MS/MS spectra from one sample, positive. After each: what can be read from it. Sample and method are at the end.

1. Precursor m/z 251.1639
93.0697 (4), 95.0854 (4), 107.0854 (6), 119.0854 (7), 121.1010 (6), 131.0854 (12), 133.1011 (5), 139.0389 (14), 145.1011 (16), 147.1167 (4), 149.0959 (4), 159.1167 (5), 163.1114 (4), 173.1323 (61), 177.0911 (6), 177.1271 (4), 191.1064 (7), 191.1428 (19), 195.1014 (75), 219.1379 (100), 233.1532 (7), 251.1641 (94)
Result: Ion C15H23O3+, likely [M+H]+ of C15H22O3; structure open. Estimated probability 0.93. tR 339 s.
Assigned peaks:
  95.0854 C7H11+
  107.0854 C8H11+
  119.0854 C9H11+
  121.1010 C9H13+
  131.0854 C10H11+
  133.1011 C10H13+
  139.0389 C7H7O3+
  145.1011 C11H13+
  147.1167 C11H15+
  149.0959 C10H13O+
  159.1167 C12H15+
  173.1323 C13H17+
  177.0911 C11H13O2+
  191.1064 C12H15O2+
  191.1428 C13H19O+
  195.1014 C11H15O3+
  219.1379 C14H19O2+
  233.1532 C15H21O2+
  251.1641 precursor

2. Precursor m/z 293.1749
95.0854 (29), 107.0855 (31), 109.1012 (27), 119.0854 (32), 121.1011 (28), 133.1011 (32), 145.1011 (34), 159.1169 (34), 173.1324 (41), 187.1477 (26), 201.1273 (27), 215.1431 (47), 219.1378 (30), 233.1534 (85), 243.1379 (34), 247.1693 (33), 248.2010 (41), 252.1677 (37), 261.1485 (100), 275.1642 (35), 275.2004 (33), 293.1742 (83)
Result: The ion is C17H25O4+. Estimated probability 1.00. tR 339 s.
Assigned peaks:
  95.0854 C7H11+
  107.0855 C8H11+
  109.1012 C8H13+
  119.0854 C9H11+
  121.1011 C9H13+
  133.1011 C10H13+
  145.1011 C11H13+
  159.1169 C12H15+
  173.1324 C13H17+
  187.1477 C14H19+
  201.1273 C14H17O+
  215.1431 C15H19O+
  219.1378 C14H19O2+
  233.1534 C15H21O2+
  243.1379 C16H19O2+
  247.1693 C16H23O2+
  261.1485 C16H21O3+
  275.1642 C17H23O3+
  293.1742 precursor

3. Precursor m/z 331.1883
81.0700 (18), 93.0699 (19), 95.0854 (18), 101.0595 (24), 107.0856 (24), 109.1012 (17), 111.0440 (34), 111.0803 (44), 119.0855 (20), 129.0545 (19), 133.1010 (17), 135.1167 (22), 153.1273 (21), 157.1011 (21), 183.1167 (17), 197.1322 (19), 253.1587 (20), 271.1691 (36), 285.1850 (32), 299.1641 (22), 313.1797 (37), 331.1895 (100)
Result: The ion is C20H27O4+. Estimated probability 1.00. tR 340 s.
Assigned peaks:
  81.0700 C6H9+
  93.0699 C7H9+
  95.0854 C7H11+
  101.0595 C5H9O2+
  107.0856 C8H11+
  109.1012 C8H13+
  111.0440 C6H7O2+
  111.0803 C7H11O+
  119.0855 C9H11+
  129.0545 C6H9O3+
  133.1010 C10H13+
  135.1167 C10H15+
  153.1273 C10H17O+
  157.1011 C12H13+
  183.1167 C14H15+
  197.1322 C15H17+
  253.1587 C18H21O+
  271.1691 C18H23O2+
  285.1850 C19H25O2+
  299.1641 C19H23O3+
  313.1797 C20H25O3+
  331.1895 precursor

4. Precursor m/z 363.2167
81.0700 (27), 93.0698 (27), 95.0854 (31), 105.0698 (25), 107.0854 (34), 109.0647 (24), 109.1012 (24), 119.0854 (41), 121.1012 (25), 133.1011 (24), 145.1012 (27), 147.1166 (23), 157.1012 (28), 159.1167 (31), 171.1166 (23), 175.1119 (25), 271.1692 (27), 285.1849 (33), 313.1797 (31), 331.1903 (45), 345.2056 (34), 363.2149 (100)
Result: Ion C21H31O5+, likely [M+H]+ of C21H30O5; structure open. Estimated probability 0.71. tR 340 s.
Assigned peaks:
  81.0700 C6H9+
  93.0698 C7H9+
  95.0854 C7H11+
  105.0698 C8H9+
  107.0854 C8H11+
  109.0647 C7H9O+
  109.1012 C8H13+
  119.0854 C9H11+
  121.1012 C9H13+
  133.1011 C10H13+
  145.1012 C11H13+
  147.1166 C11H15+
  157.1012 C12H13+
  159.1167 C12H15+
  171.1166 C13H15+
  175.1119 C12H15O+
  271.1692 C18H23O2+
  285.1849 C19H25O2+
  313.1797 C20H25O3+
  331.1903 C20H27O4+
  345.2056 C21H29O4+
  363.2149 precursor

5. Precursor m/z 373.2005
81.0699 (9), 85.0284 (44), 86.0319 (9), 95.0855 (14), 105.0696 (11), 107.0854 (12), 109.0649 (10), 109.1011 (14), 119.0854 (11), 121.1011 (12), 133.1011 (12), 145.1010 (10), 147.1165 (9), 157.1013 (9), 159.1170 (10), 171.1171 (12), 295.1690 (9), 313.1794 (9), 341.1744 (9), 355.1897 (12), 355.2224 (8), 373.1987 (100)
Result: The ion is C22H29O5+. Estimated probability 0.99. tR 342 s.
Assigned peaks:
  81.0699 C6H9+
  85.0284 C4H5O2+
  95.0855 C7H11+
  105.0696 C8H9+
  107.0854 C8H11+
  109.0649 C7H9O+
  109.1011 C8H13+
  119.0854 C9H11+
  121.1011 C9H13+
  133.1011 C10H13+
  145.1010 C11H13+
  147.1165 C11H15+
  157.1013 C12H13+
  159.1170 C12H15+
  171.1171 C13H15+
  295.1690 C20H23O2+
  313.1794 C20H25O3+
  341.1744 C21H25O4+
  355.1897 C22H27O4+
  373.1987 precursor

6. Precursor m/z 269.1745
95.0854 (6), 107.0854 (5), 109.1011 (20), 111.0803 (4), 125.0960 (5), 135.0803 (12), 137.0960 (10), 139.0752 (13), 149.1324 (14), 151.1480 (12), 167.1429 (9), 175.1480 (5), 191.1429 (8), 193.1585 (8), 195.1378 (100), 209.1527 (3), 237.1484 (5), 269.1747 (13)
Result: Ion C15H25O4+, likely [M+H]+ of C15H24O4; structure open. Estimated probability 0.91. tR 343 s.
Assigned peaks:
  95.0854 C7H11+
  107.0854 C8H11+
  109.1011 C8H13+
  125.0960 C8H13O+
  135.0803 C9H11O+
  137.0960 C9H13O+
  139.0752 C8H11O2+
  149.1324 C11H17+
  151.1480 C11H19+
  167.1429 C11H19O+
  175.1480 C13H19+
  191.1429 C13H19O+
  193.1585 C13H21O+
  195.1378 C12H19O2+
  237.1484 C14H21O3+
  269.1747 precursor

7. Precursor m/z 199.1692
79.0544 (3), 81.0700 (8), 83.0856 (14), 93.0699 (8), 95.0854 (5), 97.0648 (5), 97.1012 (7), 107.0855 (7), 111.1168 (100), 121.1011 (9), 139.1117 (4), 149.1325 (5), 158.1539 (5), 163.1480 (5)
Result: The ion is C12H23O2+. Estimated probability 1.00. tR 343 s.
Assigned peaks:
  81.0700 C6H9+
  83.0856 C6H11+
  93.0699 C7H9+
  95.0854 C7H11+
  97.0648 C6H9O+
  97.1012 C7H13+
  107.0855 C8H11+
  111.1168 C8H15+
  121.1011 C9H13+
  149.1325 C11H17+
  163.1480 C12H19+

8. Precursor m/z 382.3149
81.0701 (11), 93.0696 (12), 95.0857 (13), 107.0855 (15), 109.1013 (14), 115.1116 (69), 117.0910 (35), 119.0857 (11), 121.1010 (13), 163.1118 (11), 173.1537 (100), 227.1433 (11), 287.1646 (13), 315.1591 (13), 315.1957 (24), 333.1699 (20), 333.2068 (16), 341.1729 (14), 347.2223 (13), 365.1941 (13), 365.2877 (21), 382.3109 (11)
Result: Ion C19H44NO6+, likely [M+NH4]+ of C19H40O6; structure open. Estimated probability 0.96. tR 343 s.
Assigned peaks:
  81.0701 C6H9+
  93.0696 C7H9+
  95.0857 C7H11+
  107.0855 C8H11+
  109.1013 C8H13+
  115.1116 C7H15O+
  117.0910 C6H13O2+
  119.0857 C9H11+
  121.1010 C9H13+
  163.1118 C11H15O+
  173.1537 C10H21O2+

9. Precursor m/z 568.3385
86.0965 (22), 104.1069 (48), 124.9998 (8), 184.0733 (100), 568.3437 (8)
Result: lysophosphatidylcholine; LPC 22:6; C30H50NO7P; [M+H]+. Double-bond position and branching are not determined. tR 344 s.
Assigned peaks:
  86.0965 C5H12N+
  104.1069 C5H14NO+
  124.9998 C2H6O4P+
  184.0733 C5H15NO4P+
  568.3437 precursor

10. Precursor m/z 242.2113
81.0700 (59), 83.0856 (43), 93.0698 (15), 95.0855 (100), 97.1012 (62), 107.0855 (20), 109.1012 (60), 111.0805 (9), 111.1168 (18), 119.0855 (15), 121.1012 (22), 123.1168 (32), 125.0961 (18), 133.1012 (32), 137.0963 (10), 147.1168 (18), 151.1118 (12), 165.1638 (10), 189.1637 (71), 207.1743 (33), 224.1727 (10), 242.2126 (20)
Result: The ion is C14H28NO2+. Estimated probability 1.00. tR 344 s.
Assigned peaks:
  81.0700 C6H9+
  83.0856 C6H11+
  93.0698 C7H9+
  95.0855 C7H11+
  97.1012 C7H13+
  107.0855 C8H11+
  109.1012 C8H13+
  111.0805 C7H11O+
  111.1168 C8H15+
  119.0855 C9H11+
  121.1012 C9H13+
  123.1168 C9H15+
  125.0961 C8H13O+
  133.1012 C10H13+
  147.1168 C11H15+
  165.1638 C12H21+
  189.1637 C14H21+
  207.1743 C14H23O+
  242.2126 precursor

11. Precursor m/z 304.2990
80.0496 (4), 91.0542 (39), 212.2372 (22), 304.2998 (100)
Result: Benzododecinium, CCCCCCCCCCCC[N+](C)(C)Cc1ccccc1 or a close isomer (C21H38N, [M]+). Likely class: Benzene and substituted derivatives. Estimated probability 0.97. tR 345 s.
Candidates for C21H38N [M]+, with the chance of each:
  Benzododecinium, CCCCCCCCCCCC[N+](C)(C)Cc1ccccc1 0.97
  something else 0.03
Assigned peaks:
  80.0496 C5H6N+
  91.0542 C7H7+
  212.2372 C14H30N+
  304.2998 precursor

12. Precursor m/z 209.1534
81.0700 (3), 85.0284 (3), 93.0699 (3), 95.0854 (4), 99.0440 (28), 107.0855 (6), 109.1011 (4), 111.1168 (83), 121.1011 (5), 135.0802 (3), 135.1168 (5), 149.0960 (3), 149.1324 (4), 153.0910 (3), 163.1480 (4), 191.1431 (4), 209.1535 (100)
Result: The ion is C13H21O2+. Estimated probability 1.00. tR 346 s.
Assigned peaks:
  85.0284 C4H5O2+
  93.0699 C7H9+
  95.0854 C7H11+
  99.0440 C5H7O2+
  107.0855 C8H11+
  109.1011 C8H13+
  111.1168 C8H15+
  121.1011 C9H13+
  135.1168 C10H15+
  149.1324 C11H17+
  163.1480 C12H19+
  191.1431 C13H19O+
  209.1535 precursor

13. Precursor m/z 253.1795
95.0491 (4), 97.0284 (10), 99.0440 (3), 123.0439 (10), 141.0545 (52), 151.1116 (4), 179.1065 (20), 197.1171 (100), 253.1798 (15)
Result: Ion C15H25O3+, likely [M+H]+ of C15H24O3; structure open. Estimated probability 0.93. tR 347 s.
Candidates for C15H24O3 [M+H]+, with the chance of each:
  5,7-ditert-butyl-8-oxabicyclo[3.2.1]octane-3,6-dione, CC(C)(C)C1C(=O)C2(C(C)(C)C)CC(=O)CC1O2 0.09
  CC(C)(C)CC(=O)C=CC=CC(=O)OC(C)(C)C (in silico) 0.04
  something else 0.87
Assigned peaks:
  95.0491 C6H7O+
  97.0284 C5H5O2+
  123.0439 C7H7O2+
  141.0545 C7H9O3+
  151.1116 C10H15O+
  179.1065 C11H15O2+
  197.1171 C11H17O3+
  253.1798 precursor

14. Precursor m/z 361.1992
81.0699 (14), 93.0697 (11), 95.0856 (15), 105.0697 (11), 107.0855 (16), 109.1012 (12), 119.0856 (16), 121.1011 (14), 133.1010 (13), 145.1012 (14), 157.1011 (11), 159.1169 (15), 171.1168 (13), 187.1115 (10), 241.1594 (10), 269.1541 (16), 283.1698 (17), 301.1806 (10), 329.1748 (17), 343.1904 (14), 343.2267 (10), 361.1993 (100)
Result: The ion is C21H29O5+. Estimated probability 1.00. tR 347 s.
Assigned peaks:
  81.0699 C6H9+
  93.0697 C7H9+
  95.0856 C7H11+
  105.0697 C8H9+
  107.0855 C8H11+
  109.1012 C8H13+
  119.0856 C9H11+
  121.1011 C9H13+
  133.1010 C10H13+
  145.1012 C11H13+
  157.1011 C12H13+
  159.1169 C12H15+
  171.1168 C13H15+
  187.1115 C13H15O+
  241.1594 C17H21O+
  269.1541 C18H21O2+
  283.1698 C19H23O2+
  301.1806 C19H25O3+
  329.1748 C20H25O4+
  343.1904 C21H27O4+
  361.1993 precursor

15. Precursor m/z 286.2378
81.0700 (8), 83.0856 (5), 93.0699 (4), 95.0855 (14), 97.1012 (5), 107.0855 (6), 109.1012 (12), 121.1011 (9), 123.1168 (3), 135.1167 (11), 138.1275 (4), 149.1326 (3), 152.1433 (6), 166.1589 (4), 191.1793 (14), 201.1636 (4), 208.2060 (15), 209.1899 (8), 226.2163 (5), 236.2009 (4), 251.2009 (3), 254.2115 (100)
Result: Ion C16H32NO3+, likely [M+H]+ of C16H31NO3; structure open. Estimated probability 0.99. tR 348 s.
Assigned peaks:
  81.0700 C6H9+
  83.0856 C6H11+
  95.0855 C7H11+
  97.1012 C7H13+
  107.0855 C8H11+
  109.1012 C8H13+
  121.1011 C9H13+
  135.1167 C10H15+
  152.1433 C10H18N+
  191.1793 C14H23+
  201.1636 C15H21+
  208.2060 C14H26N+
  209.1899 C14H25O+
  226.2163 C14H28NO+
  254.2115 C15H28NO2+

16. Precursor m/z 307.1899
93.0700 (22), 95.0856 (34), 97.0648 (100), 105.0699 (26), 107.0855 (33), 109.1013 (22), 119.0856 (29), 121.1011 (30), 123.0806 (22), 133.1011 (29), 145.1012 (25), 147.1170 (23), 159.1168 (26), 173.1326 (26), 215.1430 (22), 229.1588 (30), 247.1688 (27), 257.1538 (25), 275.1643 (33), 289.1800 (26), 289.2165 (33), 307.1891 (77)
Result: The ion is C18H27O4+. Estimated probability 1.00. tR 348 s.
Assigned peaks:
  93.0700 C7H9+
  95.0856 C7H11+
  97.0648 C6H9O+
  105.0699 C8H9+
  107.0855 C8H11+
  109.1013 C8H13+
  119.0856 C9H11+
  121.1011 C9H13+
  123.0806 C8H11O+
  133.1011 C10H13+
  145.1012 C11H13+
  147.1170 C11H15+
  159.1168 C12H15+
  173.1326 C13H17+
  215.1430 C15H19O+
  229.1588 C16H21O+
  247.1688 C16H23O2+
  257.1538 C17H21O2+
  275.1643 C17H23O3+
  289.1800 C18H25O3+
  307.1891 precursor

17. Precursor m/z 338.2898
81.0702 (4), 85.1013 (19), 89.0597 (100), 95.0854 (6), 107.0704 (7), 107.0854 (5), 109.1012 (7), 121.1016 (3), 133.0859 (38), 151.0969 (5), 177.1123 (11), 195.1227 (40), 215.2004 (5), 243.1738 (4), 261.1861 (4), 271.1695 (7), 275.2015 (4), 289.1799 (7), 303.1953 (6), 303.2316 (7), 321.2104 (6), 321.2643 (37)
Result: Ion C17H40NO5+, likely [M+NH4]+ of C17H36O5; structure open. Estimated probability 0.96. tR 351 s.
Candidates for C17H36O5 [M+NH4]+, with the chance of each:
  2-[2-[2-(2-nonoxyethoxy)ethoxy]ethoxy]ethanol, CCCCCCCCCOCCOCCOCCOCCO 0.34
  2-[2-[2-[2-(7-methyloctoxy)ethoxy]ethoxy]ethoxy]ethanol, CC(C)CCCCCCOCCOCCOCCOCCO 0.06
  something else 0.60
Assigned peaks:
  81.0702 C6H9+
  85.1013 C6H13+
  95.0854 C7H11+
  107.0704 C4H11O3+
  107.0854 C8H11+
  109.1012 C8H13+
  151.0969 C6H15O4+
  195.1227 C8H19O5+
  321.2643 C17H37O5+

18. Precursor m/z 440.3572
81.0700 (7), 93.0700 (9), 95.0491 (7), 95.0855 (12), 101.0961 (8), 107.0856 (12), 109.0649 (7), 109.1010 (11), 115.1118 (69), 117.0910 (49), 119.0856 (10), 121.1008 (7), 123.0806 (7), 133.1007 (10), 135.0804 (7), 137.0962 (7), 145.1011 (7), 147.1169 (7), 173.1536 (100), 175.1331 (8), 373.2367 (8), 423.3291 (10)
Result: Ion C22H50NO7+, likely [M+NH4]+ of C22H46O7; structure open. Estimated probability 0.96. tR 352 s.
Candidates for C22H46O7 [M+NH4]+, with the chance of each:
  CCCCOCC(C)OCC(C)OCC(C)OCC(C)OCC(C)OCC(C)O 0.24
  CCCCOC(C)COC(C)COC(C)COC(C)COC(C)COC(C)CO 0.07
  something else 0.69
Assigned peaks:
  81.0700 C6H9+
  93.0700 C7H9+
  95.0491 C6H7O+
  95.0855 C7H11+
  101.0961 C6H13O+
  107.0856 C8H11+
  109.0649 C7H9O+
  109.1010 C8H13+
  115.1118 C7H15O+
  117.0910 C6H13O2+
  119.0856 C9H11+
  121.1008 C9H13+
  123.0806 C8H11O+
  133.1007 C10H13+
  135.0804 C9H11O+
  137.0962 C9H13O+
  145.1011 C11H13+
  147.1169 C11H15+
  173.1536 C10H21O2+
  175.1331 C9H19O3+

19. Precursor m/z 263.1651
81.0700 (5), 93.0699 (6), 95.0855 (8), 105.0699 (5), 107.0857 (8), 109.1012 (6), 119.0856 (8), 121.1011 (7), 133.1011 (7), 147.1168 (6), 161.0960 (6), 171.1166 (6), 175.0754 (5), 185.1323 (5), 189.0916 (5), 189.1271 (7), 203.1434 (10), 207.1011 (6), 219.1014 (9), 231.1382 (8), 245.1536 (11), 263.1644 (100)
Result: Ion C16H23O3+, likely [M+H]+ of C16H22O3; structure open. Estimated probability 0.86. tR 353 s.
Assigned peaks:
  81.0700 C6H9+
  93.0699 C7H9+
  95.0855 C7H11+
  105.0699 C8H9+
  107.0857 C8H11+
  109.1012 C8H13+
  119.0856 C9H11+
  121.1011 C9H13+
  133.1011 C10H13+
  147.1168 C11H15+
  161.0960 C11H13O+
  171.1166 C13H15+
  175.0754 C11H11O2+
  185.1323 C14H17+
  189.0916 C12H13O2+
  189.1271 C13H17O+
  203.1434 C14H19O+
  207.1011 C12H15O3+
  219.1014 C13H15O3+
  231.1382 C15H19O2+
  245.1536 C16H21O2+
  263.1644 precursor

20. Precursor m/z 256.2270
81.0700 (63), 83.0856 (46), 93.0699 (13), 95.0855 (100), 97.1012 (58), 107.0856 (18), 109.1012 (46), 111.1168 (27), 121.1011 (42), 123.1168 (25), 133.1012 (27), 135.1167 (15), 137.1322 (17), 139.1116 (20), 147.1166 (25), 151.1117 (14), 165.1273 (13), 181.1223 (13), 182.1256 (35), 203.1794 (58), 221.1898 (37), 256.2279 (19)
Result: The ion is C15H30NO2+. Estimated probability 0.99. tR 354 s.
Assigned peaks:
  81.0700 C6H9+
  83.0856 C6H11+
  93.0699 C7H9+
  95.0855 C7H11+
  97.1012 C7H13+
  107.0856 C8H11+
  109.1012 C8H13+
  111.1168 C8H15+
  121.1011 C9H13+
  123.1168 C9H15+
  133.1012 C10H13+
  135.1167 C10H15+
  137.1322 C10H17+
  139.1116 C9H15O+
  203.1794 C15H23+
  221.1898 C15H25O+
  256.2279 precursor

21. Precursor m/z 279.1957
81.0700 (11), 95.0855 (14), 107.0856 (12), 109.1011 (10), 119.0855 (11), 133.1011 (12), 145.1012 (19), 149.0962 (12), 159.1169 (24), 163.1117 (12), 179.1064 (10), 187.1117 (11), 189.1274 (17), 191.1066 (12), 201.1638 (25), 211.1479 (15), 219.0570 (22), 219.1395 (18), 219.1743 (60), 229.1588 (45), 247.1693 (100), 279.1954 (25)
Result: The ion is C17H27O3+. Estimated probability 1.00. tR 355 s.
Assigned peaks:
  81.0700 C6H9+
  95.0855 C7H11+
  107.0856 C8H11+
  109.1011 C8H13+
  119.0855 C9H11+
  133.1011 C10H13+
  145.1012 C11H13+
  149.0962 C10H13O+
  159.1169 C12H15+
  163.1117 C11H15O+
  179.1064 C11H15O2+
  189.1274 C13H17O+
  191.1066 C12H15O2+
  201.1638 C15H21+
  211.1479 C16H19+
  219.1743 C15H23O+
  229.1588 C16H21O+
  247.1693 C16H23O2+
  279.1954 precursor

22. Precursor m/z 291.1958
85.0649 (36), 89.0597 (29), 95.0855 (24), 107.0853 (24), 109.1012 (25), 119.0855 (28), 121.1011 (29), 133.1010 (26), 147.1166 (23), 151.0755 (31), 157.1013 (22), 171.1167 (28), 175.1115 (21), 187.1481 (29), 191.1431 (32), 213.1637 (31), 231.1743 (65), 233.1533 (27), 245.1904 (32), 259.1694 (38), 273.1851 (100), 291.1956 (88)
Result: Tentative composition C18H27O3+. Estimated probability 0.80. tR 356 s.
Assigned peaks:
  85.0649 C5H9O+
  95.0855 C7H11+
  107.0853 C8H11+
  109.1012 C8H13+
  119.0855 C9H11+
  121.1011 C9H13+
  133.1010 C10H13+
  147.1166 C11H15+
  151.0755 C9H11O2+
  157.1013 C12H13+
  171.1167 C13H15+
  175.1115 C12H15O+
  187.1481 C14H19+
  191.1431 C13H19O+
  213.1637 C16H21+
  231.1743 C16H23O+
  233.1533 C15H21O2+
  245.1904 C17H25O+
  259.1694 C17H23O2+
  273.1851 C18H25O2+
  291.1956 precursor

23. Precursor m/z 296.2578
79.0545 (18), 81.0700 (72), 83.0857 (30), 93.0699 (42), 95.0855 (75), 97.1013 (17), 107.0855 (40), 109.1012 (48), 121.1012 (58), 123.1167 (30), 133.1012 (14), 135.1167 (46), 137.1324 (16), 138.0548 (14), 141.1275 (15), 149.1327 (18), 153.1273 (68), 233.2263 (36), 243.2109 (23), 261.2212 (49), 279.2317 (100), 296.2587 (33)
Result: The ion is C18H34NO2+. Estimated probability 1.00. tR 357 s.
Assigned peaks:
  79.0545 C6H7+
  81.0700 C6H9+
  83.0857 C6H11+
  93.0699 C7H9+
  95.0855 C7H11+
  97.1013 C7H13+
  107.0855 C8H11+
  109.1012 C8H13+
  121.1012 C9H13+
  123.1167 C9H15+
  133.1012 C10H13+
  135.1167 C10H15+
  137.1324 C10H17+
  141.1275 C9H17O+
  149.1327 C11H17+
  153.1273 C10H17O+
  233.2263 C17H29+
  243.2109 C18H27+
  261.2212 C18H29O+
  279.2317 C18H31O2+
  296.2587 precursor

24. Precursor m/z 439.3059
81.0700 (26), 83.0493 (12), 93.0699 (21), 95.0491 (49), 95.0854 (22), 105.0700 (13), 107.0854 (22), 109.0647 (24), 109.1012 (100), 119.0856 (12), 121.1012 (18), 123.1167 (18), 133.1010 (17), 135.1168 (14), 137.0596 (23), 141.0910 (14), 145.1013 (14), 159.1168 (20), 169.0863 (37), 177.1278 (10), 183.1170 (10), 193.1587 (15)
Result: Ion C25H43O6+, likely [M+H]+ of C25H42O6; structure open. Estimated probability 0.95. tR 358 s.
Assigned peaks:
  81.0700 C6H9+
  83.0493 C5H7O+
  93.0699 C7H9+
  95.0491 C6H7O+
  95.0854 C7H11+
  105.0700 C8H9+
  107.0854 C8H11+
  109.0647 C7H9O+
  109.1012 C8H13+
  119.0856 C9H11+
  121.1012 C9H13+
  123.1167 C9H15+
  133.1010 C10H13+
  135.1168 C10H15+
  137.0596 C8H9O2+
  141.0910 C8H13O2+
  145.1013 C11H13+
  159.1168 C12H15+
  169.0863 C9H13O3+
  177.1278 C12H17O+
  183.1170 C14H15+
  193.1587 C13H21O+

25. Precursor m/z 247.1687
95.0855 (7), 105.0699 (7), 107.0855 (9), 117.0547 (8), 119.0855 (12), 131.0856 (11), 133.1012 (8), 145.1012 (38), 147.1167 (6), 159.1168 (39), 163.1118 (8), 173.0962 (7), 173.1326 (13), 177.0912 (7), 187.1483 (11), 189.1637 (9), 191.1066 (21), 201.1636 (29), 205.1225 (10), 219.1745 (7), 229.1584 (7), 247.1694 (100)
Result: The ion is C16H23O2+. Estimated probability 1.00. Co-elutes with scan 21, which gives this ion as a fragment: possibly formed in the source. tR 358 s.
Assigned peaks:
  95.0855 C7H11+
  105.0699 C8H9+
  107.0855 C8H11+
  119.0855 C9H11+
  131.0856 C10H11+
  133.1012 C10H13+
  145.1012 C11H13+
  147.1167 C11H15+
  159.1168 C12H15+
  163.1118 C11H15O+
  173.0962 C12H13O+
  173.1326 C13H17+
  177.0912 C11H13O2+
  187.1483 C14H19+
  189.1637 C14H21+
  191.1066 C12H15O2+
  201.1636 C15H21+
  205.1225 C13H17O2+
  219.1745 C15H23O+
  229.1584 C16H21O+
  247.1694 precursor

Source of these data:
Source given for the study: environmental samples
Instrument: Q Exactive
Run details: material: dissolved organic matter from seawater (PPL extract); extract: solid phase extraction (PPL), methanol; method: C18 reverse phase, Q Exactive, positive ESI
Title: Lab ETNP 2017 and 2018
Tags: DOM, marine metabolomes
